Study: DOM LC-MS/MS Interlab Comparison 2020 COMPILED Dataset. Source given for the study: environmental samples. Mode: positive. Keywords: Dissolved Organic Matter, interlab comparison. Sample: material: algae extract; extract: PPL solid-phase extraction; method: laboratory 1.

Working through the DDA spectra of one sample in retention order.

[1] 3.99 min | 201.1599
mass=79.0546, height=5 "C6H7+"
mass=95.0858, height=5 "C7H11+"
mass=97.0648, height=6 "C6H9O+"
mass=99.0442, height=6 "C5H7O2+"
mass=123.0803, height=4 "C8H11O+ (loss of C2H10N2O)"
mass=124.1122, height=22 "C8H14N+ (loss of C2H7NO2)"
mass=152.1073, height=17 "C9H14NO+ (loss of CH7NO)"
mass=170.1177, height=39 "C9H16NO2+ (loss of CH5N)"
mass=183.1019, height=6
mass=201.1599, height=100 "C10H21N2O2+ (precursor)"
The ion is C10H21N2O2+. Estimated probability 0.97.

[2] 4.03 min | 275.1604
mass=84.0446, height=26 "C4H6NO+"
mass=86.0965, height=100 "C5H12N+"
mass=130.0500, height=10 "C5H8NO3+"
mass=146.1176, height=86 "C7H16NO2+"
mass=169.0861, height=3 "C9H13O3+"
mass=184.1333, height=5 "C10H18NO2+ (loss of C2H5NO3)"
mass=198.1125, height=6 "C10H16NO3+ (loss of C2H7NO2)"
mass=212.1281, height=8 "C11H18NO3+ (loss of CH5NO2)"
mass=258.1338, height=15 "C12H20NO5+ (loss of NH3)"
mass=275.1605, height=13 "C12H23N2O5+ (precursor)"
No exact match. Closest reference: gamma-Glutamylleucine, CC(C)CC(N=C(O)CCC(N)C(=O)O)C(=O)O ([M+H]+ 261.1445), shifted by +14.0157 (+CH2). (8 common, 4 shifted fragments) So [M+H]+ of C12H22N2O5. Most simply one more CH2 (methylated form or homolog), position undetermined.

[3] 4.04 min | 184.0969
mass=79.0546, height=2 "C6H7+"
mass=96.0808, height=4 "C6H10N+ (loss of C3H4O3)"
mass=106.0652, height=3 "C7H8N+ (loss of C2H6O3)"
mass=110.0602, height=31 "C6H8NO+ (loss of C3H6O2)"
mass=124.0758, height=40 "C7H10NO+ (loss of C2H4O2)"
mass=134.0602, height=2 "C8H8NO+ (loss of CH6O2)"
mass=138.0911, height=3 "C8H12NO+ (loss of CH2O2)"
mass=152.0707, height=36 "C8H10NO2+ (loss of CH4O)"
mass=166.0849, height=5
mass=184.0969, height=100 "C9H14NO3+ (precursor)"
Ion C9H14NO3+, likely [M+H]+ of C9H13NO3; structure open. Estimated probability 0.81.

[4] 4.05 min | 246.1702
mass=109.1015, height=6 "C8H13+"
mass=133.1013, height=17 "C10H13+"
mass=151.1121, height=8 "C10H15O+ (loss of C2H9NO3)"
mass=154.1227, height=32 "C9H16NO+ (loss of C3H8O3)"
mass=161.0959, height=6 "C11H13O+ (loss of CH11NO3)"
mass=172.1333, height=100 "C9H18NO2+ (loss of C3H6O2)"
mass=179.1067, height=11 "C11H15O2+ (loss of CH9NO2)"
mass=196.1335, height=4 "C11H18NO2+ (loss of CH6O2)"
mass=211.1327, height=4 "C12H19O3+ (loss of H2O + NH3)"
mass=246.1699, height=67 "C12H24NO4+ (precursor)"
The ion is C12H24NO4+. Estimated probability 0.99.

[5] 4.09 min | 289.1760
mass=84.0446, height=31 "C4H6NO+"
mass=86.0966, height=100 "C5H12N+"
mass=116.0707, height=4
mass=144.0656, height=14 "C6H10NO3+"
mass=146.1176, height=93 "C7H16NO2+"
mass=156.0655, height=3
mass=184.1333, height=3
mass=212.1283, height=11 "C11H18NO3+ (loss of C2H7NO2)"
mass=272.1494, height=15 "C13H22NO5+ (loss of NH3)"
mass=289.1759, height=12 "C13H25N2O5+ (precursor)"
Ion C13H25N2O5+, likely [M+H]+ of C13H24N2O5; structure open. Likely class: Carboxylic acids and derivatives. Estimated probability 1.00.
Chance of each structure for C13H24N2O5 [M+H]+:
- COC(=O)C(N)CCC(=O)NC(CC(C)C)C(=O)OC (in silico) (13%)
- none of these (87%)

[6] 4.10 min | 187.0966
mass=79.0545, height=9 "C6H7+"
mass=81.0701, height=20 "C6H9+"
mass=95.0856, height=33 "C7H11+ (loss of C2H4O4)"
mass=105.0701, height=13 "C8H9+ (loss of CH6O4)"
mass=109.0649, height=14 "C7H9O+ (loss of C2H6O3)"
mass=123.0805, height=100 "C8H11O+ (loss of CH2O2 + H2O)"
mass=137.0599, height=9 "C8H9O2+ (loss of CH6O2)"
mass=141.0910, height=13 "C8H13O2+ (loss of CH2O2)"
mass=151.0755, height=39 "C9H11O2+ (loss of 2 H2O)"
mass=169.0863, height=22 "C9H13O3+ (loss of H2O)"
The ion is C9H15O4+. Estimated probability 1.00.

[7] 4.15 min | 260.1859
mass=99.0441, height=44 "C5H7O2+"
mass=107.0856, height=39 "C8H11+"
mass=109.0649, height=22 "C7H9O+"
mass=123.0805, height=75 "C8H11O+"
mass=125.0962, height=25 "C8H13O+"
mass=149.0962, height=42 "C10H13O+"
mass=165.1275, height=14 "C11H17O+ (loss of C2H9NO3)"
mass=167.1068, height=47 "C10H15O2+ (loss of C3H11NO2)"
mass=183.1381, height=27 "C11H19O2+ (loss of C2H7NO2)"
mass=225.1487, height=100 "C13H21O3+ (loss of H2O + NH3)"
The ion is C13H26NO4+. Estimated probability 0.99.

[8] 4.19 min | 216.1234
mass=95.0492, height=11 "C6H7O+"
mass=97.0648, height=2
mass=99.0441, height=7 "C5H7O2+"
mass=111.0806, height=4
mass=135.0805, height=9 "C9H11O+ (loss of CH7NO3)"
mass=139.0754, height=8 "C8H11O2+ (loss of C2H7NO2)"
mass=153.0911, height=5 "C9H13O2+ (loss of CH5NO2)"
mass=163.0755, height=14 "C10H11O2+ (loss of 2 H2O + NH3)"
mass=181.0861, height=100 "C10H13O3+ (loss of H2O + NH3)"
mass=199.0966, height=24 "C10H15O4+ (loss of NH3)"
The ion is C10H18NO4+. Estimated probability 1.00.

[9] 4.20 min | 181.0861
mass=93.0700, height=24 "C7H9+ (loss of C3H4O3)"
mass=95.0492, height=37 "C6H7O+ (loss of C4H6O2)"
mass=99.0442, height=46 "C5H7O2+ (loss of C5H6O)"
mass=107.0857, height=16 "C8H11+ (loss of C2H2O3)"
mass=111.0806, height=16 "C7H11O+ (loss of C3H2O2)"
mass=121.0649, height=20 "C8H9O+ (loss of C2H4O2)"
mass=135.0806, height=63 "C9H11O+ (loss of CH2O2)"
mass=153.0914, height=20 "C9H13O2+ (loss of CO)"
mass=163.0754, height=58 "C10H11O2+ (loss of H2O)"
mass=181.0861, height=100 "C10H13O3+ (precursor)"
The ion is C10H13O3+. May be an in-source fragment. Estimated probability 1.00. Possibly an in-source product of 8.

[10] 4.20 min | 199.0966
mass=93.0701, height=15 "C7H9+"
mass=95.0493, height=66 "C6H7O+"
mass=97.0649, height=13 "C6H9O+"
mass=99.0442, height=29 "C5H7O2+"
mass=111.0805, height=16 "C7H11O+ (loss of C3H4O3)"
mass=135.0805, height=39 "C9H11O+ (loss of CH2O2 + H2O)"
mass=139.0755, height=15 "C8H11O2+ (loss of C2H4O2)"
mass=153.0913, height=16 "C9H13O2+ (loss of CH2O2)"
mass=163.0755, height=42 "C10H11O2+ (loss of 2 H2O)"
mass=181.0860, height=100 "C10H13O3+ (loss of H2O)"
The ion is C10H15O4+. Estimated probability 1.00. Possibly an in-source product of 8.

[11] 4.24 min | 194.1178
mass=106.0654, height=5 "C7H8N+ (loss of C4H8O2)"
mass=107.0855, height=2
mass=120.0809, height=2
mass=131.0856, height=6 "C10H11+ (loss of CH5NO2)"
mass=135.0443, height=10 "C8H7O2+ (loss of C3H9N)"
mass=146.0964, height=3
mass=148.1121, height=12 "C10H14N+ (loss of CH2O2)"
mass=166.1228, height=100 "C10H16NO+ (loss of CO)"
mass=176.1436, height=42
mass=194.1176, height=99 "C11H16NO2+ (precursor)"
Ion C11H16NO2+, likely [M+H]+ of C11H15NO2; structure open. Likely class: Pyridines and derivatives. Estimated probability 0.97.

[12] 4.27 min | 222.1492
mass=92.0497, height=2
mass=106.0653, height=3 "C7H8N+"
mass=123.0807, height=1
mass=159.1019, height=2
mass=162.0553, height=2
mass=162.1278, height=5 "C11H16N+ (loss of C2H4O2)"
mass=176.1432, height=3 "C12H18N+ (loss of CH2O2)"
mass=190.1228, height=18 "C12H16NO+ (loss of CH4O)"
mass=204.1386, height=48 "C13H18NO+ (loss of H2O)"
mass=222.1491, height=100 "C13H20NO2+ (precursor)"
The ion is C13H20NO2+. Estimated probability 0.99.
